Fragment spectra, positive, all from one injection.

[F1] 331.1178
{107.0492, 27%}(C7H7O+) {131.0508, 10%} {145.0650, 8%}(C10H9O+) {173.0587, 20%}(C11H9O2+) {178.0776, 5%} {179.0842, 11%}(C14H11+) {197.0980, 10%} {203.0848, 7%}(C16H11+) {207.0805, 26%}(C15H11O+) {210.0701, 9%} {221.0973, 42%}(C16H13O+) {222.0977, 6%} {223.0770, 5%}(C15H11O2+) {225.0910, 58%}(C15H13O2+) {226.0918, 10%} {231.0798, 11%}(C17H11O+) {239.1066, 13%}(C16H15O2+) {249.0896, 71%}(C17H13O2+) {250.0941, 9%} {253.0825, 8%} {259.0737, 7%}(C18H11O2+) {267.1010, 100%}(C17H15O3+) {268.1036, 17%} {269.1147, 5%} {271.0969, 7%}(C16H15O4+) {277.0858, 22%}(C18H13O3+) {295.0953, 28%}(C18H15O4+) {296.0977, 8%}
What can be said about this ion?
C18H19O6+; most likely C18H18O6 as [M+H]+. No structure assigned. Elutes at 286 s.

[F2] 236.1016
{107.0475, 6%} {108.0450, 8%}(C6H6NO+) {118.0667, 3%} {120.0804, 4%}(C8H10N+) {123.0561, 3%} {132.0609, 3%} {134.0480, 5%} {135.0884, 3%} {148.0561, 3%} {149.0575, 27%}(C7H7N3O+•) {150.0657, 55%}(C7H8N3O+) {151.0668, 4%} {151.1237, 3%} {161.0729, 3%} {162.0659, 19%}(C8H8N3O+) {163.0675, 4%} {164.1027, 4%} {173.0912, 3%} {176.0449, 21%}(C8H6N3O2+) {177.0459, 7%} {187.0697, 3%} {190.0953, 17%} {191.0725, 3%} {200.0817, 31%}(C11H10N3O+) {201.0825, 3%} {218.0914, 100%}(C11H12N3O2+) {219.0945, 22%} {236.1029, 24%}(C11H14N3O3+ (precursor))
What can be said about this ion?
C11H14N3O3+; most likely C11H13N3O3 as [M+H]+. No structure assigned. Elutes at 75 s.
Structure candidates for C11H13N3O3 [M+H]+, most likely first: 0.18 O=C(O)CCCNc1nc2ccc(O)cc2[nH]1 (in silico); 0.82 other

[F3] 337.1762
{122.0615, 7%} {136.0757, 41%}(C8H10NO+) {137.0771, 7%} {146.0968, 8%}(C10H12N+) {152.0699, 5%}(C8H10NO2+) {164.0700, 100%}(C9H10NO2+) {165.0748, 8%} {173.1065, 15%}(C11H13N2+) {176.1092, 6%} {180.0995, 6%} {182.0807, 20%}(C9H12NO3+) {191.1178, 36%}(C11H15N2O+) {192.1202, 9%} {194.1180, 11%}(C11H16NO2+) {207.0912, 11%}(C14H11N2+) {208.1009, 5%} {208.1215, 5%} {209.1273, 7%}(C11H17N2O2+) {210.1111, 12%}(C11H16NO3+) {221.1292, 8%}(C12H17N2O2+) {222.1127, 15%}(C12H16NO3+) {227.1504, 6%} {273.1593, 15%}(C16H21N2O2+) {291.1703, 60%}(C16H23N2O3+) {292.1767, 13%}(C16H24N2O3+•) {309.1809, 33%}(C16H25N2O4+) {310.1839, 9%} {337.1751, 15%}(C17H25N2O5+ (precursor))
Best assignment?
Composition C17H25N2O5+; not identified further. Elutes at 284 s.

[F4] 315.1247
{105.0716, 17%} {107.0499, 14%}(C7H7O+) {115.0550, 4%}(C9H7+) {117.0687, 5%}(C9H9+) {123.0451, 43%}(C7H7O2+) {124.0515, 6%} {133.0657, 100%}(C9H9O+) {134.0691, 10%} {135.0447, 5%}(C8H7O2+) {137.0596, 8%}(C8H9O2+) {144.0572, 4%} {145.0652, 39%}(C10H9O+) {146.0686, 7%} {149.0609, 10%}(C9H9O2+) {159.0833, 4%} {161.0594, 13%}(C10H9O2+) {163.0747, 4%}(C10H11O2+) {165.0542, 8%}(C9H9O3+) {175.0745, 5%}(C11H11O2+) {189.0556, 4%}(C11H9O3+) {190.0584, 4%} {203.0685, 5%} {251.1090, 5%} {261.0935, 4%} {262.0988, 4%} {264.0785, 6%} {269.1195, 4%} {279.1062, 11%}
What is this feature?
C18H19O5+; most likely C18H18O5 as [M+H]+. No structure assigned. Likely class: Furanoid lignans. Elutes at 300 s.
Structure candidates for C18H18O5 [M+H]+, most likely first: 0.21 5-Hydroxyenterolactone, O=C1OCC(Cc2cccc(O)c2)C1Cc1cc(O)cc(O)c1; 0.10 4'-Hydroxyenterolactone, O=C1OCC(Cc2ccc(O)c(O)c2)C1Cc1cccc(O)c1; 0.08 4-Hydroxyenterolactone, O=C1OCC(Cc2cccc(O)c2)C1Cc1ccc(O)c(O)c1; 0.04 2-Hydroxyenterolactone, O=C1OCC(Cc2cccc(O)c2)C1Cc1cccc(O)c1O; 0.04 6-Hydroxyenterolactone, O=C1OCC(Cc2cccc(O)c2)C1Cc1cc(O)ccc1O; 0.53 other

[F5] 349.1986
{109.1010, 10%}(C8H13+) {131.0877, 10%} {133.1018, 10%}(C10H13+) {135.0787, 18%} {149.0950, 12%}(C10H13O+) {153.0886, 14%} {155.0841, 15%} {180.1043, 12%} {183.1139, 12%} {199.1444, 10%} {207.0968, 10%} {211.1474, 20%}(C16H19+) {213.1641, 16%}(C16H21+) {215.1799, 12%}(C16H23+) {227.1775, 9%} {229.1936, 31%}(C17H25+) {230.1989, 10%} {239.1783, 65%}(C18H23+) {240.1790, 12%} {247.1277, 10%} {257.1543, 13%}(C17H21O2+) {257.1886, 86%}(C18H25O+) {258.1890, 18%} {273.1873, 9%} {285.1847, 100%}(C19H25O2+) {286.1902, 11%} {303.1942, 51%}(C19H27O3+) {304.2001, 19%}
Identity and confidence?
C20H29O5+; most likely C20H28O5 as [M+H]+. No structure assigned. Elutes at 328 s.
Structure candidates for C20H28O5 [M+H]+, most likely first: 0.14 Gibberellin A53, C=C1CC23CC1(O)CCC2C1(C)CCCC(C)(C(=O)O)C1C3C(=O)O; 0.13 C=C1CC23CC1CCC2C1(CO)CCCC(C)(C(=O)O)C1C3C(=O)O; 0.08 Gibberellin A14, C=C1CC23CC1CCC2C1(C)CCC(O)C(C)(C(=O)O)C1C3C(=O)O; 0.04 C=C1CC23CC1CCC2C1(C)CCCC(C)(C(=O)O)C1(O)C3C(=O)O; 0.61 other

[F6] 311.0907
{107.0491, 5%}(C7H7O+) {121.0272, 7%}(C7H5O2+) {135.0945, 4%} {145.0649, 5%}(C10H9O+) {147.0421, 6%} {171.0426, 4%} {173.0588, 5%}(C11H9O2+) {190.0826, 5%} {191.0849, 7%}(C15H11+) {194.0736, 5%} {194.1126, 9%} {201.0706, 4%}(C16H9+) {210.0651, 4%} {211.0751, 12%}(C14H11O2+) {218.0714, 4%} {219.0785, 12%} {221.0948, 7%}(C16H13O+) {229.0777, 6%} {231.0808, 6%}(C17H11O+) {237.0895, 8%}(C16H13O2+) {238.0968, 4%} {247.0736, 100%}(C17H11O2+) {248.0778, 18%} {249.0854, 6%} {253.0851, 5%}(C16H13O3+) {265.0848, 15%}(C17H13O3+) {275.0697, 5%}(C18H11O3+) {277.0836, 4%}
Which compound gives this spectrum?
C18H15O5+; most likely C18H14O5 as [M+H]+. No structure assigned. Elutes at 265 s.

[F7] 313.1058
{119.0479, 15%}(C8H7O+) {121.0270, 9%} {147.0436, 44%}(C9H7O2+) {149.0591, 24%}(C9H9O2+) {159.0416, 6%} {173.0591, 14%}(C11H9O2+) {207.0813, 6%}(C15H11O+) {210.0677, 7%} {211.0738, 100%}(C14H11O2+) {212.0777, 11%} {221.0952, 7%}(C16H13O+) {223.0764, 7%}(C15H11O2+) {225.0886, 11%} {231.0812, 8%}(C17H11O+) {235.0770, 6%}(C16H11O2+) {247.0745, 18%}(C17H11O2+) {249.0910, 21%}(C17H13O2+) {250.0944, 6%} {252.0741, 8%} {253.0836, 88%} {254.0873, 9%} {267.1012, 30%}(C17H15O3+) {268.1009, 7%} {271.0957, 6%}(C16H15O4+) {277.0840, 56%}(C18H13O3+) {278.0859, 10%} {295.0953, 28%}(C18H15O4+) {296.0947, 7%}
What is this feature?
C18H17O5+; most likely C18H16O5 as [M+H]+. No structure assigned. Elutes at 263 s.
Structure candidates for C18H16O5 [M+H]+, most likely first: 0.07 O=C1CCc2ccc(O)c(c2)Oc2cccc(c2)C2OC2CO1; 0.03 Combretastatin D-1, O=C1CCc2ccc(O)c(c2)Oc2ccc(cc2)C2OC2CO1; 0.90 other

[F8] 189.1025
{50.9524, 7%} {93.0723, 8%} {103.0524, 21%} {105.0640, 10%} {108.1002, 7%} {119.0141, 6%} {120.0801, 51%}(C8H10N+) {121.0197, 6%} {121.0836, 16%} {130.0661, 21%}(C9H8N+) {131.0723, 26%}(C9H9N+•) {132.0737, 7%} {144.0813, 13%}(C10H10N+) {145.0750, 29%}(C9H9N2+) {146.0841, 55%}(C9H10N2+•) {147.0896, 23%} {148.0069, 6%} {148.0918, 10%} {149.0243, 6%} {155.0583, 11%} {156.0708, 7%} {159.0914, 11%}(C10H11N2+) {160.0995, 10%}(C10H12N2+•) {161.1076, 95%}(C10H13N2+) {162.1320, 7%} {163.1219, 7%} {171.0922, 23%}(C11H11N2+) {189.1021, 100%}(C11H13N2O+ (precursor))
Identity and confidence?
C11H13N2O+; most likely C11H12N2O as [M+H]+. No structure assigned. Elutes at 293 s.

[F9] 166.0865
{91.0547, 7%}(C7H7+) {93.0700, 3%} {102.0463, 4%} {103.0551, 91%}(C8H7+) {104.0574, 10%} {118.0653, 4%} {119.0726, 3%} {120.0816, 100%}(C8H10N+) {121.0837, 10%}
Best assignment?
Composition C9H12NO2+; not identified further. Elutes at 34 s.

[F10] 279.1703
{91.0543, 2%} {103.0545, 20%}(C8H7+) {104.0565, 2%} {120.0813, 100%}(C8H10N+) {121.0833, 13%} {132.1017, 3%}
Annotation?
Composition C15H23N2O3+; not identified further. Elutes at 183 s.

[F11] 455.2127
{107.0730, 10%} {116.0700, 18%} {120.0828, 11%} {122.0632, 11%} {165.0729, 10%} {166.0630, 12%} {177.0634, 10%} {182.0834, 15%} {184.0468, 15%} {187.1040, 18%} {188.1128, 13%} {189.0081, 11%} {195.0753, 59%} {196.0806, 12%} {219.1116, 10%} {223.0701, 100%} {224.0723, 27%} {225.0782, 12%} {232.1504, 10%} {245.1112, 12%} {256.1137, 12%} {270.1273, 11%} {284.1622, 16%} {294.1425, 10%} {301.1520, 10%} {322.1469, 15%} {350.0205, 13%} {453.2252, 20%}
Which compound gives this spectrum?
No confident match or formula. Elutes at 129 s.

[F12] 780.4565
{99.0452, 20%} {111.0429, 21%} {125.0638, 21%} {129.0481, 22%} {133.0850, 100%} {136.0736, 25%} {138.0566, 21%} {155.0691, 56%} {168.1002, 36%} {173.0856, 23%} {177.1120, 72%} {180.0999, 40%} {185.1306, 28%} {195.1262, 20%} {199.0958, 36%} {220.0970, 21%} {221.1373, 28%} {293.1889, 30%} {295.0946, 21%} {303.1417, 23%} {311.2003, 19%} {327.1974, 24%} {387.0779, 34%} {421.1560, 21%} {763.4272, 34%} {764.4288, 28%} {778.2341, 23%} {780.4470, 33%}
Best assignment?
Not annotated. Elutes at 264 s.

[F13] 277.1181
{108.0786, 11%} {120.0799, 23%}(C8H10N+) {130.0667, 24%} {144.0792, 10%} {146.1000, 10%} {149.0237, 15%}(C8H5O3+) {158.0848, 11%}(C10H10N2+•) {160.0989, 12%}(C10H12N2+•) {171.0898, 31%} {172.0994, 62%}(C11H12N2+•) {173.1074, 100%}(C11H13N2+) {174.1129, 20%} {175.1178, 10%} {179.1577, 11%} {182.0755, 10%} {185.1074, 76%}(C12H13N2+) {186.1099, 13%} {187.1175, 11%} {196.0974, 18%}(C10H14NO3+) {197.1077, 19%}(C13H13N2+) {198.1030, 12%} {201.0990, 49%} {211.1147, 11%} {213.1049, 33%} {215.1198, 14%} {231.1114, 31%}(C13H15N2O2+) {241.1000, 14%} {277.1163, 29%}(C14H17N2O4+ (precursor))
Identity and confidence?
C14H17N2O4+; most likely C14H16N2O4 as [M+H]+. No structure assigned. Elutes at 261 s.
Structure candidates for C14H16N2O4 [M+H]+, most likely first: 0.06 Cc1nn(-c2ccccc2)c(C)c1C(O)C(O)C(=O)O; 0.06 Cc1cc2ncc(CC(O)C(O)C(=O)O)nc2cc1C (in silico); 0.88 other

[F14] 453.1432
{153.0693, 4%} {178.0764, 9%} {179.0801, 3%} {180.0801, 20%}(C13H10N+) {181.0825, 4%} {183.0312, 2%} {190.0640, 17%} {191.0700, 6%} {192.0684, 5%} {201.0409, 3%} {205.0736, 3%} {206.0825, 11%}(C11H12NO3+) {207.0914, 100%}(C14H11N2+) {208.0934, 13%} {219.0518, 3%} {235.0970, 18%} {236.0997, 4%}
Which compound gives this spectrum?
Composition C22H22ClN6O3+; not identified further. Elutes at 326 s.

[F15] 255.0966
{94.0324, 7%} {101.0589, 12%}(C5H9O2+) {105.0469, 4%} {119.0222, 20%} {120.0263, 4%} {120.0770, 4%} {122.0665, 4%} {132.9706, 4%} {135.0911, 4%} {137.0325, 21%} {138.0184, 68%}(C6H4NO3+) {139.0190, 9%} {147.0888, 5%} {148.0743, 4%} {150.0889, 5%} {156.0260, 5%} {176.0671, 11%} {177.0656, 6%}(C9H9N2O2+) {185.0363, 4%} {194.0828, 11%} {201.0623, 7%} {210.1041, 4%} {219.0736, 24%} {220.0614, 13%}(C11H10NO4+) {221.0714, 6%} {237.0862, 18%}(C11H13N2O4+) {238.0699, 100%}(C11H12NO5+) {239.0726, 16%}
Annotation?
Composition C11H15N2O5+; not identified further. Elutes at 177 s.

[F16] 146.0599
{85.0593, 9%} {91.0531, 10%}(C7H7+) {92.0556, 5%} {101.0374, 16%}(C8H5+) {101.0554, 4%} {102.0382, 10%} {103.0553, 15%}(C8H7+) {104.0496, 20%}(C7H6N+) {105.0576, 11%}(C7H7N+•) {113.0278, 7%} {113.9638, 8%} {115.0528, 5%} {116.0613, 12%} {117.0548, 17%} {118.0665, 8%} {119.0498, 17%}(C8H7O+) {126.0405, 9%} {127.0490, 5%} {128.0007, 5%} {128.0493, 100%}(C9H6N+) {129.0518, 29%} {130.0417, 5%} {132.0510, 7%} {134.0560, 5%} {146.0619, 19%}
Annotation?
Composition C9H8NO+; not identified further. Possibly formed in the source. Elutes at 183 s.

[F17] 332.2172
{105.0653, 4%} {112.1110, 3%} {128.1075, 15%}(C7H14NO+) {129.1037, 7%} {133.0767, 4%}(C8H9N2+) {136.0777, 4%} {137.0674, 3%} {156.0853, 3%} {158.0928, 3%} {173.1277, 100%}(C8H17N2O2+) {174.1326, 12%} {175.1318, 4%} {182.0869, 2%} {183.1488, 2%} {197.0861, 3%} {198.0565, 3%} {199.0834, 2%} {201.1197, 7%} {204.1194, 3%} {222.1340, 3%} {224.1068, 3%} {231.1588, 3%} {232.1008, 2%} {233.1269, 17%}(C13H17N2O2+) {234.1314, 5%} {235.0994, 3%} {240.0957, 2%} {330.1671, 2%}
Identity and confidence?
C15H30N3O5+; most likely C15H29N3O5 as [M+H]+. No structure assigned. Elutes at 201 s.

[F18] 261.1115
{102.0495, 16%} {103.0542, 27%}(C8H7+) {104.0621, 100%}(C8H8+•) {105.0706, 68%}(C8H9+) {111.9544, 16%} {115.0551, 25%}(C9H7+) {117.0702, 25%}(C9H9+) {121.0643, 62%}(C8H9O+) {129.0696, 22%}(C10H9+) {130.0404, 17%}(C9H6O+•) {131.0494, 62%}(C9H7O+) {131.0837, 23%} {132.0558, 99%}(C9H8O+•) {134.0875, 18%} {135.0436, 25%}(C8H7O2+) {135.9367, 17%} {138.9709, 16%} {141.0699, 27%}(C11H9+) {142.0758, 25%} {143.0862, 18%}(C11H11+) {145.0640, 79%}(C10H9O+) {149.0581, 89%} {153.0746, 15%} {182.0715, 16%}(C13H10O+•) {200.0808, 56%} {221.1399, 16%} {243.1028, 22%}(C15H15O3+) {261.1125, 63%}(C15H17O4+ (precursor))
Which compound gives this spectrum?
Composition C15H17O4+; not identified further. Elutes at 327 s.

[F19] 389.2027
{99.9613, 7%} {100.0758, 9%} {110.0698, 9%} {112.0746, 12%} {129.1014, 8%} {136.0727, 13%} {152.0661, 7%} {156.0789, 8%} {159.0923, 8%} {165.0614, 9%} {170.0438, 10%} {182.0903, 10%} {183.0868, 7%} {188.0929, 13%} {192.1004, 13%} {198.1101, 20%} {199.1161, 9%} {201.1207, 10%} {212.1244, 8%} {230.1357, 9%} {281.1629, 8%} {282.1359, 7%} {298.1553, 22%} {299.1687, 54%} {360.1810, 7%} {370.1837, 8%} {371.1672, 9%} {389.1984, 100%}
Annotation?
Unknown. Elutes at 108 s.

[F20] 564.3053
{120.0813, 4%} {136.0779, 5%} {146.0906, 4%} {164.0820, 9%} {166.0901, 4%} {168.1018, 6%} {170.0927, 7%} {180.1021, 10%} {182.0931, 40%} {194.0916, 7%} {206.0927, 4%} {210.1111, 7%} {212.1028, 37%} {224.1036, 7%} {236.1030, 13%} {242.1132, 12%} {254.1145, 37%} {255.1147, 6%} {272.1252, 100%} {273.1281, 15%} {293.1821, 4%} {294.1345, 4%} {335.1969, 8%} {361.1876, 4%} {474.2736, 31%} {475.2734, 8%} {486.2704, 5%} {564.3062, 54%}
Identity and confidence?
Unknown. Elutes at 269 s.

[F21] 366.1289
{110.0703, 19%}(C5H8N3+) {120.0814, 12%}(C8H10N+) {134.0605, 59%}(C8H8NO+) {135.0615, 11%} {178.1342, 10%}(C10H16N3+) {204.0761, 68%}(C10H10N3O2+) {205.0780, 14%} {206.0897, 10%} {222.0858, 52%}(C10H12N3O3+) {230.0907, 12%}(C12H12N3O2+) {241.0819, 11%}(C10H13N2O5+) {242.0896, 21%}(C10H14N2O5+•) {243.0921, 16%} {256.0981, 9%}(C15H14NO3+) {258.0867, 16%}(C13H12N3O3+) {258.1187, 10%} {260.1049, 12%}(C15H16O4+•) {270.0875, 31%}(C14H12N3O3+) {272.1054, 17%} {284.1061, 13%} {287.0930, 17%} {288.0955, 19%}(C11H16N2O7+•) {302.1155, 21%}(C15H16N3O4+) {320.1176, 10%} {330.1070, 33%}(C16H16N3O5+) {348.1185, 100%}(C16H18N3O6+) {349.1239, 32%} {366.1318, 83%}
Identity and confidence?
Composition C16H20N3O7+; not identified further. Elutes at 44 s.

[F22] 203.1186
{103.0551, 10%}(C8H7+) {115.0514, 2%} {130.0650, 15%}(C9H8N+) {132.0813, 2%} {142.0536, 2%} {143.0699, 2%} {146.0974, 4%}(C10H12N+) {157.0763, 44%}(C10H9N2+) {158.0865, 12%} {159.0914, 10%}(C10H11N2+) {160.0997, 18%}(C10H12N2+•) {162.0926, 2%} {169.0766, 6%}(C11H9N2+) {170.0846, 7%} {171.0914, 8%}(C11H11N2+) {172.1002, 22%}(C11H12N2+•) {173.1077, 53%}(C11H13N2+) {174.1100, 10%} {175.0865, 5%}(C10H11N2O+) {184.0985, 3%} {185.1078, 100%}(C12H13N2+) {186.1114, 18%} {187.1124, 4%} {203.1176, 19%}(C12H15N2O+ (precursor))
Best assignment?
C12H15N2O+; most likely C12H14N2O as [M+H]+. No structure assigned. Likely class: Diazanaphthalenes. Elutes at 281 s.
Structure candidates for C12H14N2O [M+H]+, most likely first: 0.14 Cc1cc2ncc(CCO)nc2cc1C (in silico); 0.86 other

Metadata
Source: Homo sapiens
Acquired on: maXis
Study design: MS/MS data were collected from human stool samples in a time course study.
Material: stool
Method: maXis instrument, MS/MS
Title: Human Stool Study from Human Stool
MassIVE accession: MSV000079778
